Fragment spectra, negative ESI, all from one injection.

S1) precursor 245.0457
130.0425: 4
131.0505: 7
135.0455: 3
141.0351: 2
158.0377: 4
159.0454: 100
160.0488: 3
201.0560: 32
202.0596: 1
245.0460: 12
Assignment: Ion C13H9O5-, likely [M-H]- of C13H10O5; structure open. Energy setting: 27.5.
Fragment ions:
- 245.0460 = precursor
- 201.0560 = C12H9O3-
- 159.0454 = C10H7O2-
- 131.0505 = C9H7O-
Chance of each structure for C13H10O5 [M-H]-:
- hispidin, O=c1cc(O)cc(C=Cc2ccc(O)c(O)c2)o1: 22%
- not listed: 78%

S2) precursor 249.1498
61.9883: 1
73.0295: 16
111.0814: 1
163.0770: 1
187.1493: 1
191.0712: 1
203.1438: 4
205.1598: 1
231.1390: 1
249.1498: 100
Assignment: The ion is C15H21O3-. Class: Prenol lipids. Energy setting: 27.5.
Fragment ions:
- 249.1498 = precursor
- 231.1390 = C15H19O2-
- 205.1598 = C14H21O-
- 203.1438 = C14H19O-
- 191.0712 = C11H11O3-
- 187.1493 = C14H19-
- 163.0770 = C10H11O2-
- 111.0814 = C7H11O-
- 73.0295 = C3H5O2-

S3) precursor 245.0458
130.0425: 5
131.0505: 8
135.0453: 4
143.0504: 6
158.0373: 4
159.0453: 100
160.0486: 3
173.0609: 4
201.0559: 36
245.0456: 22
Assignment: Ion C13H9O5-, likely [M-H]- of C13H10O5; structure open. Energy setting: 27.5.
Fragment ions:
- 245.0456 = precursor
- 201.0559 = C12H9O3-
- 173.0609 = C11H9O2-
- 159.0453 = C10H7O2-
- 143.0504 = C10H7O-
- 131.0505 = C9H7O-
Chance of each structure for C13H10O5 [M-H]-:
- hispidin, O=c1cc(O)cc(C=Cc2ccc(O)c(O)c2)o1: 22%
- not listed: 78%

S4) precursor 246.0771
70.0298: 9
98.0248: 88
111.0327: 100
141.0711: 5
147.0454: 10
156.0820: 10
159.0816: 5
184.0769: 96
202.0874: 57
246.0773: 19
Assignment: Ion C13H12NO4-, likely [M-H]- of C13H13NO4; structure open. Energy setting: 27.5.
Fragment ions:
- 246.0773 = precursor
- 202.0874 = C12H12NO2-
- 184.0769 = C12H10NO-
- 159.0816 = C11H11O-
- 156.0820 = C11H10N-
- 147.0454 = C9H7O2-
- 141.0711 = C11H9-
- 111.0327 = C5H5NO2-•
- 98.0248 = C4H4NO2-
- 70.0298 = C3H4NO-
Chance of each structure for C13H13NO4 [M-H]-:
- 2-(2,5-dihydroxypyrrol-1-yl)-3-phenylpropanoic acid, O=C(O)C(Cc1ccccc1)n1c(O)ccc1O: 19%
- C=C1C(=O)NC(Cc2ccccc2)(C(=O)O)C1O: 3%
- not listed: 78%

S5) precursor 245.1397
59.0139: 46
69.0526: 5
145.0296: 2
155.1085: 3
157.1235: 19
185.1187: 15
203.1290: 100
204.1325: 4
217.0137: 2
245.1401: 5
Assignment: The ion is C12H21O5-. Energy setting: 27.5.
Fragment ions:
- 245.1401 = precursor
- 203.1290 = C10H19O4-
- 185.1187 = C10H17O3-
- 157.1235 = C9H17O2-
- 59.0139 = C2H3O2-

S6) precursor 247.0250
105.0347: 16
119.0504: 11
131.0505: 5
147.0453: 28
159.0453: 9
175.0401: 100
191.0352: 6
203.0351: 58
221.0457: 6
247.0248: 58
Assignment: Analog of Purpurogallin-4-carboxylic acid (O=C(O)c1cc(=O)c(O)c2c(O)c(O)c(O)cc2c1); mass difference -15.9949, -O. Likely C12H8O6, observed as [M-H]-. Probably one oxygen fewer (a deoxy form); the site is not known. The scaffold is a hypothesis. Energy setting: 27.5.
Fragment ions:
- 247.0248 = precursor
- 203.0351 = C11H7O4-
- 191.0352 = C10H7O4-
- 175.0401 = C10H7O3-
- 147.0453 = C9H7O2-
- 131.0505 = C9H7O-

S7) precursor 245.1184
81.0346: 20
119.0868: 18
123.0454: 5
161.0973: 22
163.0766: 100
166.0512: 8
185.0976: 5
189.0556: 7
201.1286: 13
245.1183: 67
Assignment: Ion C15H17O3-, likely [M-H]- of C15H18O3; structure open. Energy setting: 27.5.
Fragment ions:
- 245.1183 = precursor
- 201.1286 = C14H17O-
- 189.0556 = C11H9O3-
- 185.0976 = C13H13O-
- 163.0766 = C10H11O2-
- 161.0973 = C11H13O-
- 123.0454 = C7H7O2-
- 119.0868 = C9H11-
- 81.0346 = C5H5O-
Chance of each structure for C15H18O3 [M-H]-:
- CC1=CC(=O)C(c2cc(C)cc(=O)o2)C(C)(C)C1: 10%
- not listed: 90%

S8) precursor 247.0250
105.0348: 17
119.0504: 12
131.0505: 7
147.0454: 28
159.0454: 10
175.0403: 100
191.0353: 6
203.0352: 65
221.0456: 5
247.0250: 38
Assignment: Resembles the [M-H]- spectrum of Purpurogallin-4-carboxylic acid (O=C(O)c1cc(=O)c(O)c2c(O)c(O)c(O)cc2c1, m/z 263.0197); the precursor differs by -O. Formula C12H8O6, [M-H]-. Reads as one oxygen fewer (a deoxy form). Treat the relationship as a lead only. Energy setting: 27.5.
Fragment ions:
- 247.0250 = precursor
- 203.0352 = C11H7O4-
- 191.0353 = C10H7O4-
- 175.0403 = C10H7O3-
- 147.0454 = C9H7O2-
- 131.0505 = C9H7O-

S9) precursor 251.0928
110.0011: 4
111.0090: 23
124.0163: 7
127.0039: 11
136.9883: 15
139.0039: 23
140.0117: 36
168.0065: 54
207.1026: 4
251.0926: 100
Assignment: Ion C13H15O5-, likely [M-H]- of C13H16O5; structure open. Energy setting: 27.5.
Fragment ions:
- 251.0926 = precursor
- 207.1026 = C12H15O3-
- 168.0065 = C7H4O5-•
- 140.0117 = C6H4O4-•
- 127.0039 = C5H3O4-
- 124.0163 = C6H4O3-•
- 111.0090 = C5H3O3-
Chance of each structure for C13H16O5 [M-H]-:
- hex-3-enyl 3,4,5-trihydroxybenzoate, CCC=CCCOC(=O)c1cc(O)c(O)c(O)c1: 45%
- hex-1-en-3-yl 3,4,5-trihydroxybenzoate, C=CC(CCC)OC(=O)c1cc(O)c(O)c(O)c1: 4%
- propyl 3,4-dihydroxy-5-prop-2-enoxybenzoate, C=CCOc1cc(C(=O)OCCC)cc(O)c1O: 4%
- not listed: 47%

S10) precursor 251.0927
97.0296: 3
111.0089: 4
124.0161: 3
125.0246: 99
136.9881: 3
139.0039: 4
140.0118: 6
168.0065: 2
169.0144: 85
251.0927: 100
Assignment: Ion C13H15O5-, likely [M-H]- of C13H16O5; structure open. Energy setting: 27.5.
Fragment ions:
- 251.0927 = precursor
- 169.0144 = C7H5O5-
- 125.0246 = C6H5O3-
- 111.0089 = C5H3O3-
Chance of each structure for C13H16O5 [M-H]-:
- hex-3-enyl 3,4,5-trihydroxybenzoate, CCC=CCCOC(=O)c1cc(O)c(O)c(O)c1: 33%
- not listed: 67%

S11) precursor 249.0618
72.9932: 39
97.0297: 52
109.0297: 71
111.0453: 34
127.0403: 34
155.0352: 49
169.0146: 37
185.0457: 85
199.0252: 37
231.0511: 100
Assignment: The ion is C9H13O8-. Energy setting: 27.5.
Fragment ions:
- 231.0511 = C9H11O7-
- 199.0252 = C8H7O6-
- 185.0457 = C8H9O5-
- 169.0146 = C7H5O5-
- 155.0352 = C7H7O4-
- 127.0403 = C6H7O3-
- 111.0453 = C6H7O2-
- 109.0297 = C6H5O2-
- 97.0297 = C5H5O2-
- 72.9932 = C2HO3-

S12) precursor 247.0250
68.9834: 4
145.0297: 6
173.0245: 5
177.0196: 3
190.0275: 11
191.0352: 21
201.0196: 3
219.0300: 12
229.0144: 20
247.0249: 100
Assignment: The ion is C12H7O6-. Energy setting: 27.5.
Fragment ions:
- 247.0249 = precursor
- 219.0300 = C11H7O5-
- 191.0352 = C10H7O4-
- 190.0275 = C10H6O4-•
- 177.0196 = C9H5O4-
- 145.0297 = C9H5O2-

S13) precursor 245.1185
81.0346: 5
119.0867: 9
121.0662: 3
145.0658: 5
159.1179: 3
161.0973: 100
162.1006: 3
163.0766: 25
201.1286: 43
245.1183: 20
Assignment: Ion C15H17O3-, likely [M-H]- of C15H18O3; structure open. Energy setting: 27.5.
Fragment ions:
- 245.1183 = precursor
- 201.1286 = C14H17O-
- 163.0766 = C10H11O2-
- 161.0973 = C11H13O-
- 145.0658 = C10H9O-
- 119.0867 = C9H11-
- 81.0346 = C5H5O-
Chance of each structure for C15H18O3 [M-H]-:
- CC1=CC(=O)C(c2cc(C)cc(=O)o2)C(C)(C)C1: 10%
- not listed: 90%

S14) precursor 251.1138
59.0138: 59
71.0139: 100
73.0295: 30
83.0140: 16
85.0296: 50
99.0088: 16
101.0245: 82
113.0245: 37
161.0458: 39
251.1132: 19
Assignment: The ion is C10H19O7-. Energy setting: 27.5.
Fragment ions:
- 251.1132 = precursor
- 161.0458 = C6H9O5-
- 113.0245 = C5H5O3-
- 101.0245 = C4H5O3-
- 99.0088 = C4H3O3-
- 85.0296 = C4H5O2-
- 83.0140 = C4H3O2-
- 73.0295 = C3H5O2-
- 71.0139 = C3H3O2-
- 59.0138 = C2H3O2-

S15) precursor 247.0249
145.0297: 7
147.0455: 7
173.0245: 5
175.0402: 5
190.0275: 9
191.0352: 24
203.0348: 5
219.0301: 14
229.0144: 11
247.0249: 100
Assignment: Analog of Brevifolincarboxylic acid (O=C1CC(C(=O)O)c2c1oc(=O)c1cc(O)c(O)c(O)c21); mass difference -43.9898, -CO2. Likely C12H8O6, observed as [M-H]-. Most simply a carboxyl group missing, position undetermined. The formula is firmer than the structure. Energy setting: 27.5.
Fragment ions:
- 247.0249 = precursor
- 219.0301 = C11H7O5-
- 203.0348 = C11H7O4-
- 191.0352 = C10H7O4-
- 190.0275 = C10H6O4-•
- 175.0402 = C10H7O3-
- 147.0455 = C9H7O2-
- 145.0297 = C9H5O2-

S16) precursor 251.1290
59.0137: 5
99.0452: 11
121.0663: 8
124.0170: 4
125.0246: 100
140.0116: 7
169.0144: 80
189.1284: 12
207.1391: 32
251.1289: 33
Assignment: The ion is C14H19O4-. Energy setting: 27.5.
Fragment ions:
- 251.1289 = precursor
- 207.1391 = C13H19O2-
- 189.1284 = C13H17O-
- 125.0246 = C6H5O3-
- 121.0663 = C8H9O-
- 99.0452 = C5H7O2-
- 59.0137 = C2H3O2-

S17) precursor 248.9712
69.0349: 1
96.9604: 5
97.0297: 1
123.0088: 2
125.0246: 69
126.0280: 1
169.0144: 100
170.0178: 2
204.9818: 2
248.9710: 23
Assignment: Ion C7H5O8S-, likely [M-H]- of C7H6O8S; structure open. Energy setting: 27.5.
Fragment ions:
- 248.9710 = precursor
- 169.0144 = C7H5O5-
- 125.0246 = C6H5O3-
- 96.9604 = HO4S-
Chance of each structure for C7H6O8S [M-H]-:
- 3,5-dihydroxy-4-(sulfooxy)benzoic acid, O=C(O)c1cc(O)c(OS(=O)(=O)O)c(O)c1: 10%
- Gallic acid 3-sulfate, O=C(O)c1cc(O)c(O)c(OS(=O)(=O)O)c1: 5%
- not listed: 85%

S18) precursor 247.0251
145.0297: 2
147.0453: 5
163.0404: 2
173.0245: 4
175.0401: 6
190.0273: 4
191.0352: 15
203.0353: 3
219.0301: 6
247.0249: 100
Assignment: Level 3: related to the [M-H]- ion of Brevifolincarboxylic acid, O=C1CC(C(=O)O)c2c1oc(=O)c1cc(O)c(O)c(O)c21, with -CO2 (-43.9898 Da). Formula C12H8O6, [M-H]-. Most simply a carboxyl group missing, position undetermined. The scaffold is a hypothesis. Energy setting: 27.5.
Fragment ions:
- 247.0249 = precursor
- 219.0301 = C11H7O5-
- 203.0353 = C11H7O4-
- 191.0352 = C10H7O4-
- 190.0273 = C10H6O4-•
- 175.0401 = C10H7O3-
- 163.0404 = C9H7O3-
- 147.0453 = C9H7O2-
- 145.0297 = C9H5O2-

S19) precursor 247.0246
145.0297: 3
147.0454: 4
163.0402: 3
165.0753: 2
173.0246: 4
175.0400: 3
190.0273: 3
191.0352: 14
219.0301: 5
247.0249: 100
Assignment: The ion is C12H7O6-. Energy setting: 27.5.
Fragment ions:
- 247.0249 = precursor
- 219.0301 = C11H7O5-
- 191.0352 = C10H7O4-
- 190.0273 = C10H6O4-•
- 175.0400 = C10H7O3-
- 163.0402 = C9H7O3-
- 147.0454 = C9H7O2-
- 145.0297 = C9H5O2-

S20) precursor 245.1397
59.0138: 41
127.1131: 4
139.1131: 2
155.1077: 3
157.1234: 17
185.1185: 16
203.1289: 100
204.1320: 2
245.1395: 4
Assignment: The ion is C12H21O5-. Energy setting: 27.5.
Fragment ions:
- 245.1395 = precursor
- 203.1289 = C10H19O4-
- 185.1185 = C10H17O3-
- 157.1234 = C9H17O2-
- 59.0138 = C2H3O2-

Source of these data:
Organism listed for the study: Persicaria chinensis
MS platform: Q Exactive
Study: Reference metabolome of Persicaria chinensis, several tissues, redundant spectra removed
